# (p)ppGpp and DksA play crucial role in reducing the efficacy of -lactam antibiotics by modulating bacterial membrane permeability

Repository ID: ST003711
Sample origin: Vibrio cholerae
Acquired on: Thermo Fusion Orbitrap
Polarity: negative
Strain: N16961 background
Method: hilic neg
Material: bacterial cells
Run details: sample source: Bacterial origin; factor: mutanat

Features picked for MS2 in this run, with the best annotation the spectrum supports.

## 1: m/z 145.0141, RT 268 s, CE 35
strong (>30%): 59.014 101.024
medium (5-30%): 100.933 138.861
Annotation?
Ion formula C5H5O5-; adduct and structure open.
Peaks: m/z 59.014 C2H3O2- | m/z 101.024 C4H5O3-

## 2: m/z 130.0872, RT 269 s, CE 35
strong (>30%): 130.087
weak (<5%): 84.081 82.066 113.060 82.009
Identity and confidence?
Ion formula C6H12NO2-; adduct and structure open.
Peaks: m/z 82.066 C5H8N- | m/z 84.081 C5H10N- | m/z 113.060 C6H9O2- | m/z 130.087 C6H12NO2- precursor

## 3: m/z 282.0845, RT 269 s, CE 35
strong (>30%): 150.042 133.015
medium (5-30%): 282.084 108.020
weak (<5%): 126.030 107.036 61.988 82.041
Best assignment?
Neutral formula C10H13N5O5 ([M-H]-); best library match Guanosine, SMILES O=c1nc(N)[nH]c2c1ncn2C1OC(CO)C(O)C1O. (Purine nucleosides).
Peaks: m/z 82.041 C3H4N3- | m/z 107.036 C4H3N4- | m/z 108.020 C4H2N3O- | m/z 126.030 C4H4N3O2- | m/z 150.042 C5H4N5O- (piece *n1cnc2c(=O)nc(N)[nH]c21) | m/z 282.084 C10H12N5O5- precursor

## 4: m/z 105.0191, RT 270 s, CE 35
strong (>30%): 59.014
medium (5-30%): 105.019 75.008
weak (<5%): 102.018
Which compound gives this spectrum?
Ion formula C3H5O4-; adduct and structure open.
Peaks: m/z 59.014 C2H3O2- | m/z 75.008 C2H3O3- | m/z 105.019 C3H5O4- precursor

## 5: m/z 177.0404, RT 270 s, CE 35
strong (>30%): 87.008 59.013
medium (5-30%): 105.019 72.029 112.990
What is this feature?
Ion formula C6H9O6-; adduct and structure open.
Peaks: m/z 59.013 C2H3O2- | m/z 87.008 C3H3O3- | m/z 105.019 C3H5O4-

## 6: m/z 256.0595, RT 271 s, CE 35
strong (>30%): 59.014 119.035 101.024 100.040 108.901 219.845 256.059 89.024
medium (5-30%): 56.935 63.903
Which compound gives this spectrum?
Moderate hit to N-acetylglucosamine, CC(O)=NC1C(O)OC(CO)C(O)C1O; C8H15NO6 as [M+Cl]-. The formula is firmer than the structure. Alternative with the same formula: N-Acetyl-D-Mannosamine (CC(=O)NC(C=O)C(O)C(O)C(O)CO). (Organic oxygen compounds > Organooxygen compounds).
Peaks: m/z 59.014 C2H3O2- | m/z 89.024 C3H5O3- | m/z 100.040 C4H6NO2- | m/z 101.024 C4H5O3- | m/z 119.035 C4H7O4- | m/z 256.059 C8H15ClNO6- precursor

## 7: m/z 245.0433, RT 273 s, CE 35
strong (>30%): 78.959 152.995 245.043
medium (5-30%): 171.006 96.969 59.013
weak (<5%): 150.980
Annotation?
Ion formula C6H14O8P-; adduct and structure open.
Peaks: m/z 59.013 C2H3O2- | m/z 78.959 O3P- | m/z 96.969 H2O4P- | m/z 152.995 C3H6O5P- | m/z 171.006 C3H8O6P- | m/z 245.043 C6H14O8P- precursor

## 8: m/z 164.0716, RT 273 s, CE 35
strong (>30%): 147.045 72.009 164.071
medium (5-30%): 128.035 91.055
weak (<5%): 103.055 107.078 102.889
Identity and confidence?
Phenylalanine, NC(Cc1ccccc1)C(=O)O; C9H11NO2, [M-H]-. No standard was run. Class: Carboxylic acids and derivatives.
Peaks: m/z 72.009 C2H2NO2- | m/z 91.055 C7H7- (piece *Cc1ccccc1) | m/z 147.045 C9H7O2- | m/z 164.071 C9H10NO2- precursor
Ranked candidates for C9H11NO2 [M-H]-: Phenylalanine, NC(Cc1ccccc1)C(=O)O: 0.97 | not listed: 0.03
